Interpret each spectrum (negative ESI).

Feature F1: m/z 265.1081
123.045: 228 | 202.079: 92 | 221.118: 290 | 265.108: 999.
Likely formula C14H18O5 ([M-H]-, ion C14H17O5-).
Peaks: 265.108 precursor; 221.118 C13H17O3- (loss of CO2); 123.045 C7H7O2-

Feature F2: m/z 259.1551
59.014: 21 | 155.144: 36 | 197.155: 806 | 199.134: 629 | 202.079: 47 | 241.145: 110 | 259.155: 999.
The ion is C13H23O5-.
Peaks: 259.155 precursor; 241.145 C13H21O4- (loss of H2O); 199.134 C11H19O3- (loss of C2H4O2); 197.155 C12H21O2- (loss of CH2O3); 155.144 C10H19O-

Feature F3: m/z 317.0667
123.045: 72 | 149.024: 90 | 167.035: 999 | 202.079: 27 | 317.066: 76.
Cc1cc(O)cc(O)c1C(=O)Oc1cc(O)cc(C)c1C(=O)O or a close isomer (C16H14O7, [M-H]-). Class: Depsides and depsidones.
Peaks: 317.066 precursor; 167.035 C8H7O4-; 149.024 C8H5O3-; 123.045 C7H7O2-
Candidates for C16H14O7 [M-H]-, with the chance of each: 0.30 Lecanoric Acid, Cc1cc(OC(=O)c2c(C)cc(O)cc2O)cc(O)c1C(=O)O; 0.08 Cc1cc(O)cc(O)c1C(=O)Oc1cc(O)cc(C)c1C(=O)O; 0.62 something else

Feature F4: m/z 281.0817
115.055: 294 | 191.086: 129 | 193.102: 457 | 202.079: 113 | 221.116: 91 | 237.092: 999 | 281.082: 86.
Likely formula C17H14O4 ([M-H]-, ion C17H13O4-).
Peaks: 281.082 precursor; 237.092 C16H13O2- (loss of CO2); 193.102 C15H13- (loss of C2O4); 191.086 C15H11- (loss of C2H2O4); 115.055 C9H7-
Candidates for C17H14O4 [M-H]-, with the chance of each: 0.08 O=C(O)C(Cc1ccccc1)=C(C(=O)O)c1ccccc1 (in silico); 0.06 O=C(O)c1ccc(C2CC2c2ccccc2)c(C(=O)O)c1; 0.04 2,2-diphenylcyclopropane-1,1-dicarboxylic acid, O=C(O)C1(C(=O)O)CC1(c1ccccc1)c1ccccc1; 0.04 2,3-diphenylcyclopropane-1,1-dicarboxylic acid, O=C(O)C1(C(=O)O)C(c2ccccc2)C1c1ccccc1; 0.78 something else

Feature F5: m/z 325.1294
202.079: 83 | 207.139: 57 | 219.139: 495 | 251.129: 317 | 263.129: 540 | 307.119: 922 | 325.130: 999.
Likely formula C16H22O7 ([M-H]-, ion C16H21O7-).
Peaks: 325.130 precursor; 307.119 C16H19O6- (loss of H2O); 263.129 C15H19O4- (loss of CH2O3); 251.129 C14H19O4- (loss of C2H2O3); 219.139 C14H19O2-; 207.139 C13H19O2-

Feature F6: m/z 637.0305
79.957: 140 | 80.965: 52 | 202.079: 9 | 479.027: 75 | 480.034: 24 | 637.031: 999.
No confident match or formula.

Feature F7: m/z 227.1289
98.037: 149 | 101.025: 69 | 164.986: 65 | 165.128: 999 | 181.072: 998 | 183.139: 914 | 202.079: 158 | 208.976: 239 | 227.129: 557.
Likely formula C12H20O4 ([M-H]-, ion C12H19O4-). Class: Fatty Acyls.
Peaks: 227.129 precursor; 183.139 C11H19O2- (loss of CO2); 165.128 C11H17O- (loss of CH2O3); 101.025 C4H5O3-

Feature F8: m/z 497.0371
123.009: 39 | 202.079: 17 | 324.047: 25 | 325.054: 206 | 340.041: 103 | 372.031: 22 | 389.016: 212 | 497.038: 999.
Likely formula C24H18O8S2 ([M-H]-, ion C24H17O8S2-). Class: Benzene and substituted derivatives.
Peaks: 497.038 precursor; 389.016 C18H13O6S2-; 372.031 C18H12O7S-•; 340.041 C18H12O5S-•; 325.054 C18H13O4S-; 324.047 C18H12O4S-•
Candidates for C24H18O8S2 [M-H]-, with the chance of each: 0.30 O=S(=O)(c1ccc(-c2ccc(S(=O)(=O)c3cc(O)ccc3O)cc2)cc1)c1cc(O)ccc1O; 0.09 O=S(=O)(c1ccc(-c2ccc(S(=O)(=O)c3ccc(O)c(O)c3)cc2)cc1)c1ccc(O)c(O)c1 (in silico); 0.61 something else

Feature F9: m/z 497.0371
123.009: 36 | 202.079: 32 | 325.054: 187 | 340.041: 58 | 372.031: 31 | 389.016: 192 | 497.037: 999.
Likely formula C24H18O8S2 ([M-H]-, ion C24H17O8S2-). Class: Benzene and substituted derivatives.
Peaks: 497.037 precursor; 389.016 C18H13O6S2-; 372.031 C18H12O7S-•; 340.041 C18H12O5S-•; 325.054 C18H13O4S-
Candidates for C24H18O8S2 [M-H]-, with the chance of each: 0.30 O=S(=O)(c1ccc(-c2ccc(S(=O)(=O)c3cc(O)ccc3O)cc2)cc1)c1cc(O)ccc1O; 0.09 O=S(=O)(c1ccc(-c2ccc(S(=O)(=O)c3ccc(O)c(O)c3)cc2)cc1)c1ccc(O)c(O)c1 (in silico); 0.61 something else

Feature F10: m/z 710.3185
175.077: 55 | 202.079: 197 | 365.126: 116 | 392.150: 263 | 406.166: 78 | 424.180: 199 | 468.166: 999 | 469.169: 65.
Unknown.

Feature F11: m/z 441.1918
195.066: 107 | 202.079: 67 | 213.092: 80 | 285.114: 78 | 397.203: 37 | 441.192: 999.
The ion is C25H29O7-.
Peaks: 441.192 precursor; 397.203 C24H29O5- (loss of CO2); 285.114 C17H17O4-; 213.092 C14H13O2-; 195.066 C10H11O4-

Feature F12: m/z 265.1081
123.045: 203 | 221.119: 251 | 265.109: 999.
Likely formula C14H18O5 ([M-H]-, ion C14H17O5-).
Peaks: 265.109 precursor; 221.119 C13H17O3- (loss of CO2); 123.045 C7H7O2-

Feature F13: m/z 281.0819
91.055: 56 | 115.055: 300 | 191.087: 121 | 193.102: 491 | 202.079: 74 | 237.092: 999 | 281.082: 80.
Likely formula C17H14O4 ([M-H]-, ion C17H13O4-).
Peaks: 281.082 precursor; 237.092 C16H13O2- (loss of CO2); 193.102 C15H13- (loss of C2O4); 191.087 C15H11- (loss of C2H2O4); 115.055 C9H7-; 91.055 C7H7-
Candidates for C17H14O4 [M-H]-, with the chance of each: 0.08 O=C(O)C(Cc1ccccc1)=C(C(=O)O)c1ccccc1 (in silico); 0.06 O=C(O)c1ccc(C2CC2c2ccccc2)c(C(=O)O)c1; 0.04 2,2-diphenylcyclopropane-1,1-dicarboxylic acid, O=C(O)C1(C(=O)O)CC1(c1ccccc1)c1ccccc1; 0.04 2,3-diphenylcyclopropane-1,1-dicarboxylic acid, O=C(O)C1(C(=O)O)C(c2ccccc2)C1c1ccccc1; 0.78 something else

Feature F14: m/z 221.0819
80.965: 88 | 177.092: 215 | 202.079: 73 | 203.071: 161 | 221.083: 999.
The ion is C12H13O4-.
Peaks: 221.083 precursor; 203.071 C12H11O3- (loss of H2O); 177.092 C11H13O2- (loss of CO2)

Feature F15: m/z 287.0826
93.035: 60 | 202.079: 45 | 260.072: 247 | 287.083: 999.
Likely formula C18H12N2O2 ([M-H]-, ion C18H11N2O2-).
Peaks: 287.083 precursor; 260.072 C17H10NO2- (loss of HCN); 93.035 C6H5O-
Candidates for C18H12N2O2 [M-H]-, with the chance of each: 0.47 Xantocillin, [C-]#[N+]C(=Cc1ccc(O)cc1)C(=Cc1ccc(O)cc1)[N+]#[C-]; 0.18 Epurpurin C, N#CC(=Cc1ccc(O)cc1)C(C#N)=Cc1ccc(O)cc1; 0.35 something else

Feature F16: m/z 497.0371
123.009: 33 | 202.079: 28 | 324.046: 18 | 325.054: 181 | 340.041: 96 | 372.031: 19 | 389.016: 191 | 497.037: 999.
Likely formula C24H18O8S2 ([M-H]-, ion C24H17O8S2-). Class: Benzene and substituted derivatives.
Peaks: 497.037 precursor; 389.016 C18H13O6S2-; 340.041 C18H12O5S-•; 325.054 C18H13O4S-
Candidates for C24H18O8S2 [M-H]-, with the chance of each: 0.30 O=S(=O)(c1ccc(-c2ccc(S(=O)(=O)c3cc(O)ccc3O)cc2)cc1)c1cc(O)ccc1O; 0.09 O=S(=O)(c1ccc(-c2ccc(S(=O)(=O)c3ccc(O)c(O)c3)cc2)cc1)c1ccc(O)c(O)c1 (in silico); 0.61 something else

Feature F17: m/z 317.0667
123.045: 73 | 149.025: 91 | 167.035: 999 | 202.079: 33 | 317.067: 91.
Cc1cc(O)cc(O)c1C(=O)Oc1cc(O)cc(C)c1C(=O)O or a close isomer (C16H14O7, [M-H]-). Class: Depsides and depsidones.
Peaks: 317.067 precursor; 167.035 C8H7O4-; 149.025 C8H5O3-; 123.045 C7H7O2-
Candidates for C16H14O7 [M-H]-, with the chance of each: 0.30 Lecanoric Acid, Cc1cc(OC(=O)c2c(C)cc(O)cc2O)cc(O)c1C(=O)O; 0.08 Cc1cc(O)cc(O)c1C(=O)Oc1cc(O)cc(C)c1C(=O)O; 0.62 something else

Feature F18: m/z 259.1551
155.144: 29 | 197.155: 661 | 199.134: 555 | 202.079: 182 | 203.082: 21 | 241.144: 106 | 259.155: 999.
The ion is C13H23O5-.
Peaks: 259.155 precursor; 241.144 C13H21O4- (loss of H2O); 199.134 C11H19O3- (loss of C2H4O2); 197.155 C12H21O2- (loss of CH2O3); 155.144 C10H19O-

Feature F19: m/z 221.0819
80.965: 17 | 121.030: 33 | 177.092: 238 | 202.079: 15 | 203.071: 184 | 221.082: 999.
The ion is C12H13O4-.
Peaks: 221.082 precursor; 203.071 C12H11O3- (loss of H2O); 177.092 C11H13O2- (loss of CO2); 121.030 C7H5O2-

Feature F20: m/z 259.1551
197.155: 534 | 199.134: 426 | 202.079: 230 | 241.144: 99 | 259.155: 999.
The ion is C13H23O5-.
Peaks: 259.155 precursor; 241.144 C13H21O4- (loss of H2O); 199.134 C11H19O3- (loss of C2H4O2); 197.155 C12H21O2- (loss of CH2O3)

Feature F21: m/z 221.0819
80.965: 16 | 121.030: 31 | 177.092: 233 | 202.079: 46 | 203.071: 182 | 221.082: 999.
The ion is C12H13O4-.
Peaks: 221.082 precursor; 203.071 C12H11O3- (loss of H2O); 177.092 C11H13O2- (loss of CO2); 121.030 C7H5O2-

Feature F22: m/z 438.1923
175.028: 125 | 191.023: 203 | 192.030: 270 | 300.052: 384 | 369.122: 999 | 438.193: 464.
Likely formula C25H29NO6 ([M-H]-, ion C25H28NO6-).
Peaks: 438.193 precursor; 369.122 C20H19NO6-•; 300.052 C15H10NO6-; 192.030 C9H6NO4-; 191.023 C9H5NO4-•; 175.028 C9H5NO3-•

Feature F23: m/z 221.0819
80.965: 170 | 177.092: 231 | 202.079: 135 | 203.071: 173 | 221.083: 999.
The ion is C12H13O4-.
Peaks: 221.083 precursor; 203.071 C12H11O3- (loss of H2O); 177.092 C11H13O2- (loss of CO2)

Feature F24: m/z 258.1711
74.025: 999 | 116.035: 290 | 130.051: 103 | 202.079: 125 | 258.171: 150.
Likely formula C13H25NO4 ([M-H]-, ion C13H24NO4-).
Peaks: 258.171 precursor; 130.051 C5H8NO3-; 116.035 C4H6NO3-; 74.025 C2H4NO2-
Candidates for C13H25NO4 [M-H]-, with the chance of each: 0.11 3-hydroxyundecanoyl glycine, CCCCCCCCC(O)CC(=O)NCC(=O)O (in silico); 0.89 something else

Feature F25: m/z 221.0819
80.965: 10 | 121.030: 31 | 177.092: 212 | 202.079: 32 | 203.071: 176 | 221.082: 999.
The ion is C12H13O4-.
Peaks: 221.082 precursor; 203.071 C12H11O3- (loss of H2O); 177.092 C11H13O2- (loss of CO2); 121.030 C7H5O2-

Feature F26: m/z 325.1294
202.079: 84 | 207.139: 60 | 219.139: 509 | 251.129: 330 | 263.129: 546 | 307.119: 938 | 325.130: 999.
Likely formula C16H22O7 ([M-H]-, ion C16H21O7-).
Peaks: 325.130 precursor; 307.119 C16H19O6- (loss of H2O); 263.129 C15H19O4- (loss of CH2O3); 251.129 C14H19O4- (loss of C2H2O3); 219.139 C14H19O2-; 207.139 C13H19O2-

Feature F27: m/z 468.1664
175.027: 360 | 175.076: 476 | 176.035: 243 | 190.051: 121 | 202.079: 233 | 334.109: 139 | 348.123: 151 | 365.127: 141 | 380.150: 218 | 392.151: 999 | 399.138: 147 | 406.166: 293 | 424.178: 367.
The ion is C25H26NO8-.
Peaks: 424.178 C24H26NO6- (loss of CO2); 406.166 C24H24NO5- (loss of CH2O3); 392.151 C23H22NO5- (loss of C2H4O3); 380.150 C22H22NO5- (loss of C3H4O3); 365.127 C21H19NO5-•; 348.123 C21H18NO4-; 334.109 C20H16NO4-; 190.051 C10H8NO3-; 176.035 C9H6NO3-; 175.076 C11H11O2-; 175.027 C9H5NO3-•

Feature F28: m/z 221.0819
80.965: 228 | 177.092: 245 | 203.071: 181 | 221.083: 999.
The ion is C12H13O4-.
Peaks: 221.083 precursor; 203.071 C12H11O3- (loss of H2O); 177.092 C11H13O2- (loss of CO2)

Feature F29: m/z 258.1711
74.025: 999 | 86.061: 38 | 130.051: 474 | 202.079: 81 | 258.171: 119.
Likely formula C13H25NO4 ([M-H]-, ion C13H24NO4-). Class: Carboxylic acids and derivatives.
Peaks: 258.171 precursor; 130.051 C5H8NO3-; 74.025 C2H4NO2-
